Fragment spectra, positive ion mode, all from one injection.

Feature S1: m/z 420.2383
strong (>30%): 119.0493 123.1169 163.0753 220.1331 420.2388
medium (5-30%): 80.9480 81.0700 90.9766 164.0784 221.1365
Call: C23H34NO6+; most likely C23H33NO6 as [M+H]+. No structure assigned. Elutes at 201 s.
Ranked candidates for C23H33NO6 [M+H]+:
- Cc1ccc(C(=O)OCCN2C(C)(C)CC(OC(=O)CCC(=O)O)CC2(C)C)cc1 (in silico), p=16%
- none of these, p=84%
Annotated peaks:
- m/z 420.2388 C23H34NO6+ (precursor)
- m/z 220.1331 C13H18NO2+
- m/z 163.0753 C10H11O2+
- m/z 123.1169 C9H15+
- m/z 119.0493 C8H7O+
- m/z 81.0700 C6H9+

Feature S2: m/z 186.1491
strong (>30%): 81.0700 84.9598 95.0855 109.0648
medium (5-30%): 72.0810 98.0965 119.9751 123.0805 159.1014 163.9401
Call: Composition C10H20NO2+; not identified further. Elutes at 207 s.
Annotated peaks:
- m/z 123.0805 C8H11O+ (C2H9NO lost)
- m/z 109.0648 C7H9O+ (C3H11NO lost)
- m/z 95.0855 C7H11+ (C3H9NO2 lost)
- m/z 81.0700 C6H9+ (C4H11NO2 lost)

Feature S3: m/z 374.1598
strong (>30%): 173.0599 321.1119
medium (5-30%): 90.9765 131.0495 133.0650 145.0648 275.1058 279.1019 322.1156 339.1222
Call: C20H24NO6+; most likely C20H20O6 as [M+NH4]+. No structure assigned. Elutes at 209 s.
Annotated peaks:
- m/z 339.1222 C20H19O5+ (H2O + NH3 lost)
- m/z 321.1119 C20H17O4+ (2 H2O + NH3 lost)
- m/z 279.1019 C18H15O3+ (C2H9NO3 lost)
- m/z 173.0599 C11H9O2+
- m/z 145.0648 C10H9O+
- m/z 133.0650 C9H9O+
- m/z 131.0495 C9H7O+

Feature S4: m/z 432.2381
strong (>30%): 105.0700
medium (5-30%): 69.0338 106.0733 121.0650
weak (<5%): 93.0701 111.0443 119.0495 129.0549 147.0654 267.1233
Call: C24H34NO6+; most likely C24H30O6 as [M+NH4]+. No structure assigned. Elutes at 255 s.
Annotated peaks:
- m/z 121.0650 C8H9O+
- m/z 105.0700 C8H9+
- m/z 69.0338 C4H5O+

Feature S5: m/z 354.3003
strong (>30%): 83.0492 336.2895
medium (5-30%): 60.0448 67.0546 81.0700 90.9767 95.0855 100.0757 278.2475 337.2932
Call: C21H40NO3+; most likely C21H39NO3 as [M+H]+. No structure assigned. Elutes at 259 s.
Annotated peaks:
- m/z 336.2895 C21H38NO2+ (H2O lost)
- m/z 278.2475 C18H32NO+ (C3H8O2 lost)
- m/z 100.0757 C5H10NO+
- m/z 95.0855 C7H11+
- m/z 83.0492 C5H7O+
- m/z 81.0700 C6H9+
- m/z 67.0546 C5H7+
- m/z 60.0448 C2H6NO+

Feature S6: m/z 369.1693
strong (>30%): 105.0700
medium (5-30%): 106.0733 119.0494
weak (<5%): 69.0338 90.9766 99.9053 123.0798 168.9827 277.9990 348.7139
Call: Composition C22H25O5+; not identified further. Elutes at 266 s.
Ranked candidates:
- Cc1ccc(C2OC3COC(c4ccc(C)cc4)OC3C(C(O)CO)O2)cc1 as [M+H-H2O]+, p=30%
- Cc1ccc(C2OCC3OC4COC(c5ccc(C)cc5)OC4C3O2)cc1 as [M+H]+ (in silico), p=4%
- Cc1ccc(C2OCC3OCC4OC(c5ccc(C)cc5)OC4C3O2)cc1 as [M+H]+ (in silico), p=4%
- none of these, p=62%
Annotated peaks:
- m/z 119.0494 C8H7O+
- m/z 105.0700 C8H9+
- m/z 69.0338 C4H5O+

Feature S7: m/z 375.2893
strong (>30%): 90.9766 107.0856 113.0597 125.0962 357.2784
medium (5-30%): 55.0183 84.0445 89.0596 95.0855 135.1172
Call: Composition C24H39O3+; not identified further. Elutes at 297 s.
Annotated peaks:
- m/z 357.2784 C24H37O2+ (H2O lost)
- m/z 135.1172 C10H15+
- m/z 125.0962 C8H13O+
- m/z 113.0597 C6H9O2+
- m/z 107.0856 C8H11+
- m/z 95.0855 C7H11+
- m/z 55.0183 C3H3O+

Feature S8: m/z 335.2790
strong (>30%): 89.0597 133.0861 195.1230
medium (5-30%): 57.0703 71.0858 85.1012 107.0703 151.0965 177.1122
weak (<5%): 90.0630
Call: Composition C18H39O5+; not identified further. Elutes at 324 s.
Annotated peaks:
- m/z 195.1230 C8H19O5+ (C10H20 lost)
- m/z 151.0965 C6H15O4+ (C12H24O lost)
- m/z 107.0703 C4H11O3+
- m/z 85.1012 C6H13+
- m/z 71.0858 C5H11+
- m/z 57.0703 C4H9+

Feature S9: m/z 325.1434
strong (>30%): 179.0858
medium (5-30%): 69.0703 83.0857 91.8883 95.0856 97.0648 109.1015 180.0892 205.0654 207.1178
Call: C20H21O4+; most likely C20H20O4 as [M+H]+. No structure assigned. Elutes at 328 s.
Annotated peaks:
- m/z 207.1178 C16H15+ (C4H6O4 lost)
- m/z 205.0654 C15H9O+ (C5H12O3 lost)
- m/z 179.0858 C14H11+ (C6H10O4 lost)
- m/z 109.1015 C8H13+
- m/z 97.0648 C6H9O+
- m/z 95.0856 C7H11+
- m/z 83.0857 C6H11+
- m/z 69.0703 C5H9+

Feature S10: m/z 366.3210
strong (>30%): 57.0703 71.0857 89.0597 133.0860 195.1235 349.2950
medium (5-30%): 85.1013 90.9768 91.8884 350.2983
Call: C19H44NO5+; most likely C19H40O5 as [M+NH4]+. No structure assigned. Elutes at 333 s.
Ranked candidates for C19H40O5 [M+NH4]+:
- 2-[2-[2-(2-undecoxyethoxy)ethoxy]ethoxy]ethanol, CCCCCCCCCCCOCCOCCOCCOCCO, p=50%
- 2-[2-[2-[2-(9-methyldecoxy)ethoxy]ethoxy]ethoxy]ethanol, CC(C)CCCCCCCCOCCOCCOCCOCCO, p=4%
- none of these, p=46%
Annotated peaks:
- m/z 349.2950 C19H41O5+ (NH3 lost)
- m/z 195.1235 C8H19O5+ (C11H25N lost)
- m/z 85.1013 C6H13+
- m/z 71.0857 C5H11+
- m/z 57.0703 C4H9+

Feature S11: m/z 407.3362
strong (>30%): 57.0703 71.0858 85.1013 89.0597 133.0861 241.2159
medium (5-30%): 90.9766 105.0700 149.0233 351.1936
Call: Composition C22H47O6+; not identified further. Elutes at 346 s.
Annotated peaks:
- m/z 105.0700 C8H9+
- m/z 85.1013 C6H13+
- m/z 71.0858 C5H11+
- m/z 57.0703 C4H9+

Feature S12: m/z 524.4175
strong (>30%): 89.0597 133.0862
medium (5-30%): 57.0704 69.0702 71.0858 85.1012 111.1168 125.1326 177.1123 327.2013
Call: C27H58NO8+; most likely C27H54O8 as [M+NH4]+. No structure assigned. Elutes at 350 s.
Annotated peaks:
- m/z 327.2013 C14H31O8+ (C13H27N lost)
- m/z 125.1326 C9H17+
- m/z 111.1168 C8H15+
- m/z 85.1012 C6H13+
- m/z 71.0858 C5H11+
- m/z 69.0702 C5H9+
- m/z 57.0704 C4H9+

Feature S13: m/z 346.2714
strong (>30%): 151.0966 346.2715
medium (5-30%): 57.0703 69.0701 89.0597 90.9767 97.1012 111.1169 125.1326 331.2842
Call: Composition C20H37NNaO2+; not identified further. Another ion of the same compound would help confirm this. Elutes at 353 s.
Annotated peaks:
- m/z 346.2715 C20H37NNaO2+ (precursor)
- m/z 125.1326 C9H17+
- m/z 111.1169 C8H15+
- m/z 97.1012 C7H13+
- m/z 69.0701 C5H9+
- m/z 57.0703 C4H9+

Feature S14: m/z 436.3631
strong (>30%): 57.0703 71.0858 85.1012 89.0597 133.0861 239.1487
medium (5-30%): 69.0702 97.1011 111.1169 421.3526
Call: C23H50NO6+; most likely C23H46O6 as [M+NH4]+. No structure assigned. Elutes at 353 s.
Ranked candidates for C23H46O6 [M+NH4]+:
- CCCCCCCCCCCC1COCCOCCOCCOCCOCCO1 (in silico), p=7%
- CCCCCCCCCCCC=COCCOCCOCCOCCOCCO (in silico), p=5%
- none of these, p=88%
Annotated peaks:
- m/z 239.1487 C10H23O6+ (C13H27N lost)
- m/z 111.1169 C8H15+
- m/z 97.1011 C7H13+
- m/z 85.1012 C6H13+
- m/z 71.0858 C5H11+
- m/z 69.0702 C5H9+
- m/z 57.0703 C4H9+

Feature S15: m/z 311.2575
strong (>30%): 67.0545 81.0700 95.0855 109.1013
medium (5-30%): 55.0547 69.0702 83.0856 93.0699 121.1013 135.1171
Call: Composition C19H35O3+; not identified further. Likely class: Fatty Acyls. Elutes at 356 s.
Annotated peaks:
- m/z 135.1171 C10H15+ (C9H20O3 lost)
- m/z 121.1013 C9H13+ (C10H22O3 lost)
- m/z 109.1013 C8H13+
- m/z 95.0855 C7H11+
- m/z 93.0699 C7H9+
- m/z 83.0856 C6H11+
- m/z 81.0700 C6H9+
- m/z 69.0702 C5H9+
- m/z 67.0545 C5H7+
- m/z 55.0547 C4H7+

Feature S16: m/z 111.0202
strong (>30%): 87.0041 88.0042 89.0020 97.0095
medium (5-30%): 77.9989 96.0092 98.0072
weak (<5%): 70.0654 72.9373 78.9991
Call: No annotation. Elutes at 358 s.

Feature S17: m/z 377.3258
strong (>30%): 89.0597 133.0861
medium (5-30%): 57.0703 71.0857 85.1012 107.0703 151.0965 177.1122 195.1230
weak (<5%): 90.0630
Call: Composition C21H45O5+; not identified further. Elutes at 378 s.
Annotated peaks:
- m/z 195.1230 C8H19O5+ (C13H26 lost)
- m/z 151.0965 C6H15O4+
- m/z 107.0703 C4H11O3+
- m/z 85.1012 C6H13+
- m/z 71.0857 C5H11+
- m/z 57.0703 C4H9+

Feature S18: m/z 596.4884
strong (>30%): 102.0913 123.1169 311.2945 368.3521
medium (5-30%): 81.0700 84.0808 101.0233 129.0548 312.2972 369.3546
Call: Composition C35H66NO6+; not identified further. Elutes at 393 s.
Annotated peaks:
- m/z 368.3521 C23H46NO2+
- m/z 311.2945 C20H39O2+
- m/z 129.0548 C6H9O3+
- m/z 123.1169 C9H15+
- m/z 102.0913 C5H12NO+
- m/z 101.0233 C4H5O3+
- m/z 84.0808 C5H10N+
- m/z 81.0700 C6H9+

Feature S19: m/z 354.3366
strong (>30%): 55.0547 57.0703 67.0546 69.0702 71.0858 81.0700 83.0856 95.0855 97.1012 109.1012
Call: Composition C22H44NO2+; not identified further. Elutes at 402 s.
Annotated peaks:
- m/z 109.1012 C8H13+
- m/z 97.1012 C7H13+
- m/z 95.0855 C7H11+
- m/z 83.0856 C6H11+
- m/z 81.0700 C6H9+
- m/z 71.0858 C5H11+
- m/z 69.0702 C5H9+
- m/z 67.0546 C5H7+
- m/z 57.0703 C4H9+
- m/z 55.0547 C4H7+

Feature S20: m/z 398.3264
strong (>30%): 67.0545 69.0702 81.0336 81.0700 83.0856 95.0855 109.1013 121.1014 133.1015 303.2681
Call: C23H44NO4+; most likely C23H40O4 as [M+NH4]+. No structure assigned. Elutes at 402 s.
Ranked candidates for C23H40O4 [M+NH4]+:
- Persin, CCCCCC=CCC=CCCCCCCCC(=O)CC(O)COC(C)=O, p=20%
- none of these, p=80%
Annotated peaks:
- m/z 303.2681 C21H35O+ (C2H9NO3 lost)
- m/z 133.1015 C10H13+
- m/z 121.1014 C9H13+
- m/z 109.1013 C8H13+
- m/z 95.0855 C7H11+
- m/z 83.0856 C6H11+
- m/z 81.0700 C6H9+
- m/z 81.0336 C5H5O+
- m/z 69.0702 C5H9+
- m/z 67.0545 C5H7+

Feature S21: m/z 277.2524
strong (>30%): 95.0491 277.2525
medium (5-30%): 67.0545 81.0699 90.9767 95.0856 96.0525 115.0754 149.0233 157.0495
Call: Composition C19H33O+; not identified further. Elutes at 408 s.
Ranked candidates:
- 1-(furan-2-yl)pentadecan-1-ol, CCCCCCCCCCCCCCC(O)c1ccco1 as [M+H-H2O]+, p=7%
- 2-[(E)-pentadec-1-enyl]furan, CCCCCCCCCCCCCC=Cc1ccco1 as [M+H]+, p=6%
- none of these, p=87%
Annotated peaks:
- m/z 277.2525 C19H33O+ (precursor)
- m/z 95.0856 C7H11+ (C12H22O lost)
- m/z 95.0491 C6H7O+ (C13H26 lost)
- m/z 81.0699 C6H9+ (C13H24O lost)
- m/z 67.0545 C5H7+

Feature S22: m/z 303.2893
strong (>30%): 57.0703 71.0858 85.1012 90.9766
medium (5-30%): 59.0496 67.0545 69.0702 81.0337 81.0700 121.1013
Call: C18H39O3+; most likely C18H38O3 as [M+H]+. No structure assigned. Elutes at 409 s.
Annotated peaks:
- m/z 121.1013 C9H13+ (C9H26O3 lost)
- m/z 85.1012 C6H13+
- m/z 81.0700 C6H9+
- m/z 71.0858 C5H11+
- m/z 69.0702 C5H9+
- m/z 67.0545 C5H7+
- m/z 59.0496 C3H7O+
- m/z 57.0703 C4H9+

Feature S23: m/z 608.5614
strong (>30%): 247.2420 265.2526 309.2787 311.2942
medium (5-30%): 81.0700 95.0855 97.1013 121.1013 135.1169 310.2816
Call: C38H74NO4+; most likely C38H70O4 as [M+NH4]+. No structure assigned. Elutes at 419 s.
Ranked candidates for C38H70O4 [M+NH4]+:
- Polyoxyethylene dioleate, CCCCCCCCC=CCCCCCCCC(=O)OCCOC(=O)CCCCCCCC=CCCCCCCCC, p=21%
- 1-[(Z)-octadec-9-enoyl]oxyethyl (Z)-octadec-9-enoate, CCCCCCCCC=CCCCCCCCC(=O)OC(C)OC(=O)CCCCCCCC=CCCCCCCCC, p=17%
- none of these, p=62%
Annotated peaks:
- m/z 311.2942 C20H39O2+
- m/z 309.2787 C20H37O2+
- m/z 265.2526 C18H33O+
- m/z 247.2420 C18H31+
- m/z 135.1169 C10H15+
- m/z 121.1013 C9H13+
- m/z 97.1013 C7H13+
- m/z 95.0855 C7H11+
- m/z 81.0700 C6H9+

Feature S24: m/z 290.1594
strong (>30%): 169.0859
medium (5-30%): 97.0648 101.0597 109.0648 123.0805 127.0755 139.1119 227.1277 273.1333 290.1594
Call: Composition C13H24NO6+; not identified further. Elutes at 423 s.
Annotated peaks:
- m/z 290.1594 C13H24NO6+ (precursor)
- m/z 273.1333 C13H21O6+ (NH3 lost)
- m/z 227.1277 C12H19O4+ (CH5NO2 lost)
- m/z 169.0859 C9H13O3+ (C4H11NO3 lost)
- m/z 139.1119 C9H15O+ (C4H9NO5 lost)
- m/z 127.0755 C7H11O2+ (C6H13NO4 lost)
- m/z 123.0805 C8H11O+ (C5H13NO5 lost)
- m/z 109.0648 C7H9O+ (C6H15NO5 lost)
- m/z 101.0597 C5H9O2+ (C8H15NO4 lost)
- m/z 97.0648 C6H9O+ (C7H15NO5 lost)

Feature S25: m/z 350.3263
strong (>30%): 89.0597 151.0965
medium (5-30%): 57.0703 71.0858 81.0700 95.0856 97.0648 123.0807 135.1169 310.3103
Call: C19H44NO4+; most likely C19H40O4 as [M+NH4]+. No structure assigned. Likely class: Organooxygen compounds. Elutes at 426 s.
Ranked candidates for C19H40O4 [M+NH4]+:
- 2-[2-(2-tridecoxyethoxy)ethoxy]ethanol, CCCCCCCCCCCCCOCCOCCOCCO, p=44%
- 2-[2-[2-(11-methyldodecoxy)ethoxy]ethoxy]ethanol, CC(C)CCCCCCCCCCOCCOCCOCCO, p=4%
- none of these, p=52%
Annotated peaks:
- m/z 151.0965 C6H15O4+ (C13H29N lost)
- m/z 135.1169 C10H15+
- m/z 123.0807 C8H11O+
- m/z 97.0648 C6H9O+
- m/z 95.0856 C7H11+
- m/z 81.0700 C6H9+
- m/z 71.0858 C5H11+
- m/z 57.0703 C4H9+

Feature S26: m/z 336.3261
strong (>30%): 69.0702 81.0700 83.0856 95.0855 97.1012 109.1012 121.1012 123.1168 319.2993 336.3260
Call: C22H42NO+; most likely C22H41NO as [M+H]+. No structure assigned. Elutes at 433 s.
Annotated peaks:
- m/z 336.3260 C22H42NO+ (precursor)
- m/z 319.2993 C22H39O+ (NH3 lost)
- m/z 123.1168 C9H15+
- m/z 121.1012 C9H13+
- m/z 109.1012 C8H13+
- m/z 97.1012 C7H13+
- m/z 95.0855 C7H11+
- m/z 83.0856 C6H11+
- m/z 81.0700 C6H9+
- m/z 69.0702 C5H9+

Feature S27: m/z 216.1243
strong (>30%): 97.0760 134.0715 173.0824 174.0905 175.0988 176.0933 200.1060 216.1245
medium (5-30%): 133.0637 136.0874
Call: Composition C11H14N5+; not identified further. Another ion of the same compound would help confirm this. Elutes at 484 s.
Annotated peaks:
- m/z 216.1245 C11H14N5+ (precursor)
- m/z 200.1060 C11H12N4+•
- m/z 176.0933 C8H10N5+ (C3H4 lost)
- m/z 175.0988 C9H11N4+ (C2H3N lost)
- m/z 174.0905 C9H10N4+•
- m/z 173.0824 C9H9N4+ (C2H5N lost)
- m/z 136.0874 C7H10N3+ (C4H4N2 lost)
- m/z 134.0715 C7H8N3+ (C4H6N2 lost)
- m/z 133.0637 C7H7N3+•
- m/z 97.0760 C5H9N2+ (C6H5N3 lost)

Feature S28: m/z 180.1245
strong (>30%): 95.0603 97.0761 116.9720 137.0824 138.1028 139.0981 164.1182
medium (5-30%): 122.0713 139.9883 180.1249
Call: Composition C8H14N5+; not identified further. Elutes at 488 s.
Annotated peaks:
- m/z 180.1249 C8H14N5+ (precursor)
- m/z 139.0981 C6H11N4+ (C2H3N lost)
- m/z 138.1028 C7H12N3+ (CH2N2 lost)
- m/z 137.0824 C6H9N4+ (C2H5N lost)
- m/z 122.0713 C6H8N3+ (C2H6N2 lost)
- m/z 97.0761 C5H9N2+ (C3H5N3 lost)
- m/z 95.0603 C5H7N2+ (C3H7N3 lost)

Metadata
Source: Homo sapiens
Instrument: Q Exactive
Study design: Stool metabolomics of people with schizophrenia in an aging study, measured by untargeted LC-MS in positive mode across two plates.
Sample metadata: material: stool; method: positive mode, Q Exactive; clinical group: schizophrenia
Data set: Schizophrenia and aging study
